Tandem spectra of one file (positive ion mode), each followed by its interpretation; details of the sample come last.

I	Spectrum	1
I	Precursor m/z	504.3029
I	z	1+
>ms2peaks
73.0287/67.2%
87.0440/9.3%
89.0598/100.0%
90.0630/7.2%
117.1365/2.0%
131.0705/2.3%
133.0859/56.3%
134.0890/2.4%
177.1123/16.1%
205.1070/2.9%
C21H46NO12+; most likely C21H42O12 as [M+NH4]+. No structure assigned. (p = 0.93). Eluted at 629 s.
Annotated peaks: m/z 73.0287 C3H5O2+; m/z 87.0440 C4H7O2+; m/z 89.0598 C4H9O2+; m/z 177.1123 C8H17O4+

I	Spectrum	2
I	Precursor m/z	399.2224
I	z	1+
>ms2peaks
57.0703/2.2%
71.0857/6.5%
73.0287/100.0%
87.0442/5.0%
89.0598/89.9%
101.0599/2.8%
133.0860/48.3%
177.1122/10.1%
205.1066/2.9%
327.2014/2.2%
C17H35O10+; most likely C17H34O10 as [M+H]+. No structure assigned. (p = 0.93). Eluted at 637 s.
Chance of each structure for C17H34O10 [M+H]+: O=COCCOCCOCCOCCOCCOCCOCCOCCO (in silico): 0.17; O=C(O)CCOCCOCCOCCOCCOCCOCCOCCO: 0.15; none of these: 0.68
Annotated peaks: m/z 71.0857 C5H11+; m/z 73.0287 C3H5O2+; m/z 87.0442 C4H7O2+; m/z 89.0598 C4H9O2+; m/z 177.1122 C8H17O4+

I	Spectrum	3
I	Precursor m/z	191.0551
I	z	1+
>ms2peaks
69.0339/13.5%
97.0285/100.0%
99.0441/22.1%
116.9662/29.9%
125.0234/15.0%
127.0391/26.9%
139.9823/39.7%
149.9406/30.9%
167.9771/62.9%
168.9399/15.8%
The ion is C7H11O6+. (p = 0.99). Eluted at 645 s.
Annotated peaks: m/z 69.0339 C4H5O+; m/z 97.0285 C5H5O2+; m/z 99.0441 C5H7O2+; m/z 125.0234 C6H5O3+; m/z 127.0391 C6H7O3+

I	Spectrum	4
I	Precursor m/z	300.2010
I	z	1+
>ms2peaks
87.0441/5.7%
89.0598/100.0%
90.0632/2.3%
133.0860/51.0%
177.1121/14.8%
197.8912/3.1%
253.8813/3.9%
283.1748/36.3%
Best structure, with high confidence: Hexaethylene glycol, OCCOCCOCCOCCOCCOCCO (C12H26O7, [M+NH4]+). (p = 0.94). Eluted at 639 s.
Chance of each structure for C12H26O7 [M+NH4]+: Hexaethylene glycol, OCCOCCOCCOCCOCCOCCO: 0.94; none of these: 0.06
Annotated peaks: m/z 87.0441 C4H7O2+; m/z 89.0598 C4H9O2+ (*CCOCCO); m/z 283.1748 C12H27O7+

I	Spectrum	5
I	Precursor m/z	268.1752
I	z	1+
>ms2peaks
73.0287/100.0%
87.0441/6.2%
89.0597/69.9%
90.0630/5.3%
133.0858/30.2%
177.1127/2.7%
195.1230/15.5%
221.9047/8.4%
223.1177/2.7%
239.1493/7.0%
C11H26NO6+; most likely C11H22O6 as [M+NH4]+. No structure assigned. (p = 0.98). Eluted at 643 s.
Chance of each structure for C11H22O6 [M+NH4]+: CCOCCOCCOCCOCCOC=O (in silico): 0.10; 3-[2-[2-[2-(2-hydroxyethoxy)ethoxy]ethoxy]ethoxy]propanal, O=CCCOCCOCCOCCOCCO: 0.09; 2-[2-[2-[2-(oxiran-2-ylmethoxy)ethoxy]ethoxy]ethoxy]ethanol, OCCOCCOCCOCCOCC1CO1: 0.04; none of these: 0.77
Annotated peaks: m/z 73.0287 C3H5O2+; m/z 87.0441 C4H7O2+; m/z 89.0597 C4H9O2+; m/z 195.1230 C8H19O5+; m/z 239.1493 C10H23O6+

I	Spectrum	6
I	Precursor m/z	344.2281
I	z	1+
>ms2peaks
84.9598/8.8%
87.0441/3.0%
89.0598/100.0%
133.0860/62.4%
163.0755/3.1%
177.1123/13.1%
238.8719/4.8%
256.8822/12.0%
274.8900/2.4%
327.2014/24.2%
Best structure, with high confidence: heptaethylene glycol, OCCOCCOCCOCCOCCOCCOCCO (C14H30O8, [M+NH4]+). Likely class: Organooxygen compounds. (p = 0.95). Eluted at 625 s.
Chance of each structure for C14H30O8 [M+NH4]+: heptaethylene glycol, OCCOCCOCCOCCOCCOCCOCCO: 0.95; none of these: 0.05
Annotated peaks: m/z 89.0598 C4H9O2+ (*CCOCCO); m/z 177.1123 C8H17O4+ (*CCOCCOCCOCCO); m/z 327.2014 C14H31O8+

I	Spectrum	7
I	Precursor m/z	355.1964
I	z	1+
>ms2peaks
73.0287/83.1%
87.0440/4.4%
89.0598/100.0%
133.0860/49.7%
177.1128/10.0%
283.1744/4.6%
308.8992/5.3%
C15H31O9+; most likely C15H30O9 as [M+H]+. No structure assigned. (p = 0.98). Eluted at 639 s.
Chance of each structure for C15H30O9 [M+H]+: O=COCCOCCOCCOCCOCCOCCOCCO (in silico): 0.22; none of these: 0.78
Annotated peaks: m/z 73.0287 C3H5O2+; m/z 87.0440 C4H7O2+; m/z 89.0598 C4H9O2+; m/z 177.1128 C8H17O4+; m/z 283.1744 C12H27O7+

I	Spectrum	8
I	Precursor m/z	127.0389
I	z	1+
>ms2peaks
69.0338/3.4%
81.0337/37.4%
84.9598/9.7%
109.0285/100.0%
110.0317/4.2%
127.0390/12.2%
The ion is C6H7O3+. (p = 1.00). Eluted at 644 s.
Annotated peaks: m/z 81.0337 C5H5O+; m/z 109.0285 C6H5O2+; m/z 127.0390 C6H7O3+ (precursor)

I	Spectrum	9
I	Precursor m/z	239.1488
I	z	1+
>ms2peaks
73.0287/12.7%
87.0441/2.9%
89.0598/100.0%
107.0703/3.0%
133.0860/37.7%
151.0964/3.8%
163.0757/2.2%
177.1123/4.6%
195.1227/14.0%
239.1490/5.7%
The ion is C10H23O6+. Possibly formed in the source. (p = 1.00). Eluted at 646 s.
Annotated peaks: m/z 73.0287 C3H5O2+; m/z 89.0598 C4H9O2+; m/z 177.1123 C8H17O4+; m/z 195.1227 C8H19O5+; m/z 239.1490 C10H23O6+ (precursor)

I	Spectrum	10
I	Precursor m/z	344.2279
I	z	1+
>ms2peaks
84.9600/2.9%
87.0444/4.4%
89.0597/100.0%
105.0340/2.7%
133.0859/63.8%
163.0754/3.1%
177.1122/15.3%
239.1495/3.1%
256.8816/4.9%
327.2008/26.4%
Best structure, with high confidence: heptaethylene glycol, OCCOCCOCCOCCOCCOCCOCCO (C14H30O8, [M+NH4]+). (p = 0.96). Eluted at 635 s.
Chance of each structure for C14H30O8 [M+NH4]+: heptaethylene glycol, OCCOCCOCCOCCOCCOCCOCCO: 0.96; none of these: 0.04
Annotated peaks: m/z 87.0444 C4H7O2+; m/z 89.0597 C4H9O2+ (*CCOCCO); m/z 177.1122 C8H17O4+ (*CCOCCOCCOCCO); m/z 327.2008 C14H31O8+

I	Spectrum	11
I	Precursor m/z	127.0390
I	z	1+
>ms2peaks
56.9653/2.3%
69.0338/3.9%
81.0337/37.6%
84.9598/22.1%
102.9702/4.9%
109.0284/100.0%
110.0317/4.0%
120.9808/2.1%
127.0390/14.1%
The ion is C6H7O3+. (p = 1.00). Eluted at 633 s.
Annotated peaks: m/z 81.0337 C5H5O+; m/z 109.0284 C6H5O2+; m/z 127.0390 C6H7O3+ (precursor)

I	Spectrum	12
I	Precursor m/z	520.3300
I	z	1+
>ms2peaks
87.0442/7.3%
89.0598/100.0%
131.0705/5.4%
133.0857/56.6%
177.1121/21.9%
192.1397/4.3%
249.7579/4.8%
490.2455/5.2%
Level 2: undecaethylene glycol | C22H46O12 | [M+NH4]+ | OCCOCCOCCOCCOCCOCCOCCOCCOCCOCCOCCO. Eluted at 640 s.
Annotated peaks: m/z 87.0442 C4H7O2+; m/z 89.0598 C4H9O2+ (*CCOCCO); m/z 131.0705 C6H11O3+; m/z 177.1121 C8H17O4+ (*CCOCCOCCOCCO)

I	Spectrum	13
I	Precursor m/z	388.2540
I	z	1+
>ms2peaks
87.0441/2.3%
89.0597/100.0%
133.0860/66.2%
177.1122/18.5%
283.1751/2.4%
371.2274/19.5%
Best structure, with high confidence: Octaethylene glycol, OCCOCCOCCOCCOCCOCCOCCOCCO (C16H34O9, [M+NH4]+). Likely class: Organooxygen compounds. (p = 0.91). Eluted at 646 s.
Chance of each structure for C16H34O9 [M+NH4]+: Octaethylene glycol, OCCOCCOCCOCCOCCOCCOCCOCCO: 0.91; none of these: 0.09
Annotated peaks: m/z 89.0597 C4H9O2+ (*CCOCCO); m/z 177.1122 C8H17O4+ (*CCOCCOCCOCCO); m/z 371.2274 C16H35O9+

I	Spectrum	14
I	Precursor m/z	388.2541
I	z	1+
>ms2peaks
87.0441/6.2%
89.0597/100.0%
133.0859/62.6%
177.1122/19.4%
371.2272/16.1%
Best structure, with high confidence: Octaethylene glycol, OCCOCCOCCOCCOCCOCCOCCOCCO (C16H34O9, [M+NH4]+). Likely class: Organooxygen compounds. (p = 0.91). Eluted at 635 s.
Chance of each structure for C16H34O9 [M+NH4]+: Octaethylene glycol, OCCOCCOCCOCCOCCOCCOCCOCCO: 0.91; none of these: 0.09
Annotated peaks: m/z 87.0441 C4H7O2+; m/z 89.0597 C4H9O2+ (*CCOCCO); m/z 177.1122 C8H17O4+ (*CCOCCOCCOCCO); m/z 371.2272 C16H35O9+

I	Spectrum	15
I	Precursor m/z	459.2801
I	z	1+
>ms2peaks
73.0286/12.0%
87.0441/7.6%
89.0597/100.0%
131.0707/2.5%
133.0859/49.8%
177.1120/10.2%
Best structure, with high confidence: decaethylene glycol, OCCOCCOCCOCCOCCOCCOCCOCCOCCOCCO (C20H42O11, [M+H]+). (p = 0.92). Eluted at 644 s.
Chance of each structure for C20H42O11 [M+H]+: decaethylene glycol, OCCOCCOCCOCCOCCOCCOCCOCCOCCOCCO: 0.92; none of these: 0.08
Annotated peaks: m/z 73.0286 C3H5O2+; m/z 87.0441 C4H7O2+; m/z 89.0597 C4H9O2+ (*CCOCCO); m/z 177.1120 C8H17O4+ (*CCOCCOCCOCCO)

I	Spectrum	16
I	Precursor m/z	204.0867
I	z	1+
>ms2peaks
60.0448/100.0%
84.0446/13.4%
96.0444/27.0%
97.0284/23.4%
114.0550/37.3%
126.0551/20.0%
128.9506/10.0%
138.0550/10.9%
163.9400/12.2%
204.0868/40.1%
The ion is C8H14NO5+. (p = 0.99). Eluted at 638 s.
Chance of each structure: CC(=O)NC1C(O)C(O)OC(CO)C1O as [M+H-H2O]+: 0.07; CC(=O)NC1C(O)C2COC(O2)C1O as [M+H]+: 0.06; none of these: 0.87
Annotated peaks: m/z 60.0448 C2H6NO+; m/z 84.0446 C4H6NO+; m/z 96.0444 C5H6NO+; m/z 97.0284 C5H5O2+; m/z 114.0550 C5H8NO2+; m/z 126.0551 C6H8NO2+; m/z 138.0550 C7H8NO2+; m/z 204.0868 C8H14NO5+ (precursor)

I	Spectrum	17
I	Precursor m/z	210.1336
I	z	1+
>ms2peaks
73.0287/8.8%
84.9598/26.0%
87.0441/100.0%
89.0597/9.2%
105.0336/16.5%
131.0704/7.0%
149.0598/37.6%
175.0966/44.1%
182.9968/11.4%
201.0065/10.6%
C8H20NO5+; most likely C8H16O5 as [M+NH4]+. No structure assigned. (p = 0.96). Eluted at 642 s.
Chance of each structure for C8H16O5 [M+NH4]+: 2-[2-[2-(2-hydroxyethoxy)ethoxy]ethoxy]acetaldehyde, O=CCOCCOCCOCCO: 0.09; 2-(2-hydroxyethoxy)ethyl 4-hydroxybutanoate, O=C(CCCO)OCCOCCO: 0.09; none of these: 0.82
Annotated peaks: m/z 73.0287 C3H5O2+; m/z 87.0441 C4H7O2+; m/z 89.0597 C4H9O2+; m/z 105.0336 C7H5O+; m/z 131.0704 C6H11O3+; m/z 175.0966 C8H15O4+

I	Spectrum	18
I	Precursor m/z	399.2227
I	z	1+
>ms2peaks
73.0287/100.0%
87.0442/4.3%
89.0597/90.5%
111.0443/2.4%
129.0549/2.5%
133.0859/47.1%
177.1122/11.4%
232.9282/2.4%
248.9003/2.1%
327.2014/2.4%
C17H35O10+; most likely C17H34O10 as [M+H]+. No structure assigned. (p = 0.93). Eluted at 626 s.
Chance of each structure for C17H34O10 [M+H]+: O=COCCOCCOCCOCCOCCOCCOCCOCCO (in silico): 0.17; O=C(O)CCOCCOCCOCCOCCOCCOCCOCCO: 0.15; none of these: 0.68
Annotated peaks: m/z 73.0287 C3H5O2+; m/z 87.0442 C4H7O2+; m/z 89.0597 C4H9O2+; m/z 177.1122 C8H17O4+

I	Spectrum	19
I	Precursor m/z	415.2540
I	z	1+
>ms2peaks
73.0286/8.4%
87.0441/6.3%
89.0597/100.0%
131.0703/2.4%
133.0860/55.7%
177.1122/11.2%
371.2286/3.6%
Level 3: C18H38O10 | [M+H]+ | Nonaethylene glycol or isomer | OCCOCCOCCOCCOCCOCCOCCOCCOCCO. Eluted at 642 s.
Annotated peaks: m/z 87.0441 C4H7O2+; m/z 89.0597 C4H9O2+; m/z 131.0703 C6H11O3+; m/z 177.1122 C8H17O4+; m/z 371.2286 C16H35O9+

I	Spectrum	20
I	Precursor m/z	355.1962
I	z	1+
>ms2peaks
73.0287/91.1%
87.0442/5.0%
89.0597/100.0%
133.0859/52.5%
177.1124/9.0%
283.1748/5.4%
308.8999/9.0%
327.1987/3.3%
C15H31O9+; most likely C15H30O9 as [M+H]+. No structure assigned. (p = 0.98). Eluted at 629 s.
Chance of each structure for C15H30O9 [M+H]+: O=COCCOCCOCCOCCOCCOCCOCCO (in silico): 0.22; none of these: 0.78
Annotated peaks: m/z 73.0287 C3H5O2+; m/z 87.0442 C4H7O2+; m/z 89.0597 C4H9O2+; m/z 177.1124 C8H17O4+; m/z 283.1748 C12H27O7+

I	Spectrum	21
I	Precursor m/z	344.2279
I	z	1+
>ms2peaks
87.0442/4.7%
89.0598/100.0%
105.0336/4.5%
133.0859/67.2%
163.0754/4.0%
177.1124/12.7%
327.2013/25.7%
Best structure, with high confidence: heptaethylene glycol, OCCOCCOCCOCCOCCOCCOCCO (C14H30O8, [M+NH4]+). (p = 0.96). Eluted at 646 s.
Chance of each structure for C14H30O8 [M+NH4]+: heptaethylene glycol, OCCOCCOCCOCCOCCOCCOCCO: 0.96; none of these: 0.04
Annotated peaks: m/z 87.0442 C4H7O2+; m/z 89.0598 C4H9O2+ (*CCOCCO); m/z 105.0336 C7H5O+; m/z 163.0754 C10H11O2+; m/z 177.1124 C8H17O4+ (*CCOCCOCCOCCO); m/z 327.2013 C14H31O8+

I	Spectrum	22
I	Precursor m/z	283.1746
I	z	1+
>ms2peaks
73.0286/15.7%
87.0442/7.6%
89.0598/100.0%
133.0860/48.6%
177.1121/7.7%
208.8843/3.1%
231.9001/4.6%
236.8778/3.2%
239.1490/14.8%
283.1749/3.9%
Hexaethylene glycol, C12H26O7, [M+H]+, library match (level 2). SMILES OCCOCCOCCOCCOCCOCCO A positional isomer or stereoisomer could give the same spectrum. Eluted at 628 s.
Annotated peaks: m/z 87.0442 C4H7O2+; m/z 89.0598 C4H9O2+ (*CCOCCO); m/z 177.1121 C8H17O4+ (*CCOCCOCCOCCO); m/z 239.1490 C10H23O6+; m/z 283.1749 C12H27O7+ (precursor)

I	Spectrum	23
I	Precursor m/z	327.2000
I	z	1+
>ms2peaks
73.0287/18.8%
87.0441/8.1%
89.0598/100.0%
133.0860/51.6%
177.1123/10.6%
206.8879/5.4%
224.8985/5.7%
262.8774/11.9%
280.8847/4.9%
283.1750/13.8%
Best structure, with high confidence: heptaethylene glycol, OCCOCCOCCOCCOCCOCCOCCO (C14H30O8, [M+H]+). (p = 0.97). Eluted at 626 s.
Chance of each structure for C14H30O8 [M+H]+: heptaethylene glycol, OCCOCCOCCOCCOCCOCCOCCO: 0.97; none of these: 0.03
Annotated peaks: m/z 73.0287 C3H5O2+; m/z 87.0441 C4H7O2+; m/z 89.0598 C4H9O2+ (*CCOCCO); m/z 177.1123 C8H17O4+ (*CCOCCOCCOCCO); m/z 283.1750 C12H27O7+

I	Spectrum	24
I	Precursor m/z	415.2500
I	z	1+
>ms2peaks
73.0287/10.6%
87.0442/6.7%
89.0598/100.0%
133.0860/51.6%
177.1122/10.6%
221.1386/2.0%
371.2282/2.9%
Level 3: C18H38O10 | [M+H]+ | Nonaethylene glycol or isomer | OCCOCCOCCOCCOCCOCCOCCOCCOCCO. Eluted at 631 s.
Annotated peaks: m/z 87.0442 C4H7O2+; m/z 89.0598 C4H9O2+; m/z 177.1122 C8H17O4+; m/z 221.1386 C10H21O5+; m/z 371.2282 C16H35O9+

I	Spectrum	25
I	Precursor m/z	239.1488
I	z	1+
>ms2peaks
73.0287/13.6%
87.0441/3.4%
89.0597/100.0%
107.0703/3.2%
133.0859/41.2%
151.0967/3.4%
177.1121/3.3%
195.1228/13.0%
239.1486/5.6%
The ion is C10H23O6+. Possibly formed in the source. (p = 1.00). Eluted at 635 s.
Annotated peaks: m/z 73.0287 C3H5O2+; m/z 89.0597 C4H9O2+; m/z 195.1228 C8H19O5+; m/z 239.1486 C10H23O6+ (precursor)

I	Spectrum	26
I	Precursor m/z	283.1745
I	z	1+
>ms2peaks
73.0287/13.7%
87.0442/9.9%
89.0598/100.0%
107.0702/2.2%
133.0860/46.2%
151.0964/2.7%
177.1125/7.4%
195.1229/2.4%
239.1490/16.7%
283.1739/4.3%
Hexaethylene glycol, C12H26O7, [M+H]+, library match (level 2). SMILES C(COCCOCCOCCO)OCCOCCO. Eluted at 639 s.
Annotated peaks: m/z 87.0442 C4H7O2+; m/z 89.0598 C4H9O2+ (*CCOCCO); m/z 151.0964 C6H15O4+ (*OCCOCCOCCO); m/z 177.1125 C8H17O4+ (*CCOCCOCCOCCO); m/z 195.1229 C8H19O5+ (*OCCOCCOCCOCCO); m/z 239.1490 C10H23O6+; m/z 283.1739 C12H27O7+ (precursor)

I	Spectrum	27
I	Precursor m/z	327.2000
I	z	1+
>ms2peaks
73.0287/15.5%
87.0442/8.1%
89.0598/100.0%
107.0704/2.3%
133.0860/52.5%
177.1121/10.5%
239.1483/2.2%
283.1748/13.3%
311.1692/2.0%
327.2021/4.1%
Best structure, with high confidence: heptaethylene glycol, OCCOCCOCCOCCOCCOCCOCCO (C14H30O8, [M+H]+). Likely class: Organooxygen compounds. (p = 0.99). Eluted at 636 s.
Chance of each structure for C14H30O8 [M+H]+: heptaethylene glycol, OCCOCCOCCOCCOCCOCCOCCO: 0.99; none of these: 0.01
Annotated peaks: m/z 73.0287 C3H5O2+; m/z 87.0442 C4H7O2+; m/z 89.0598 C4H9O2+ (*CCOCCO); m/z 177.1121 C8H17O4+ (*CCOCCOCCOCCO); m/z 283.1748 C12H27O7+; m/z 327.2021 C14H31O8+ (precursor)

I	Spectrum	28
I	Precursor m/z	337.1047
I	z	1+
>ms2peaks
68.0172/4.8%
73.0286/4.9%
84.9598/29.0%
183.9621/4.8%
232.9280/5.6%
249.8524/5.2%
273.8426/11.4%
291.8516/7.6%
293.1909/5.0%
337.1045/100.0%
Not annotated. Eluted at 632 s.

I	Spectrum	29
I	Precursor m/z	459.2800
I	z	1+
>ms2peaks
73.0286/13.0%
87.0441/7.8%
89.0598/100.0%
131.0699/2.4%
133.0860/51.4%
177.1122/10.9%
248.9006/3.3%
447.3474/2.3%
Best structure, with high confidence: decaethylene glycol, OCCOCCOCCOCCOCCOCCOCCOCCOCCOCCO (C20H42O11, [M+H]+). (p = 0.92). Eluted at 633 s.
Chance of each structure for C20H42O11 [M+H]+: decaethylene glycol, OCCOCCOCCOCCOCCOCCOCCOCCOCCOCCO: 0.92; none of these: 0.08
Annotated peaks: m/z 73.0286 C3H5O2+; m/z 87.0441 C4H7O2+; m/z 89.0598 C4H9O2+ (*CCOCCO); m/z 177.1122 C8H17O4+ (*CCOCCOCCOCCO)

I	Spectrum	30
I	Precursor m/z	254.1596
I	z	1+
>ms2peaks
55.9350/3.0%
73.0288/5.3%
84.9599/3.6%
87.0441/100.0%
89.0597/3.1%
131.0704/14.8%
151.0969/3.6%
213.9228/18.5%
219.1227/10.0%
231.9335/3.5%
C10H24NO6+; most likely C10H20O6 as [M+NH4]+. No structure assigned. (p = 0.99). Eluted at 642 s.
Chance of each structure for C10H20O6 [M+NH4]+: O=CCOCCOCCOCCOCCO: 0.15; 2-[2-[2-(2-hydroxyethoxy)ethoxy]ethoxy]ethyl acetate, CC(=O)OCCOCCOCCOCCO (in silico): 0.03; none of these: 0.82
Annotated peaks: m/z 73.0288 C3H5O2+; m/z 87.0441 C4H7O2+; m/z 131.0704 C6H11O3+; m/z 219.1227 C10H19O5+

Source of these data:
Instrument: Q Exactive
Study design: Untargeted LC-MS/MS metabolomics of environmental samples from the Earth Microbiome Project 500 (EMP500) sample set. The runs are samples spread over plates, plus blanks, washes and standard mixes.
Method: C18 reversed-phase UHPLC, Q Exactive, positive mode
Run type: blank
Study: EMP 500 Metabolomics
Keywords: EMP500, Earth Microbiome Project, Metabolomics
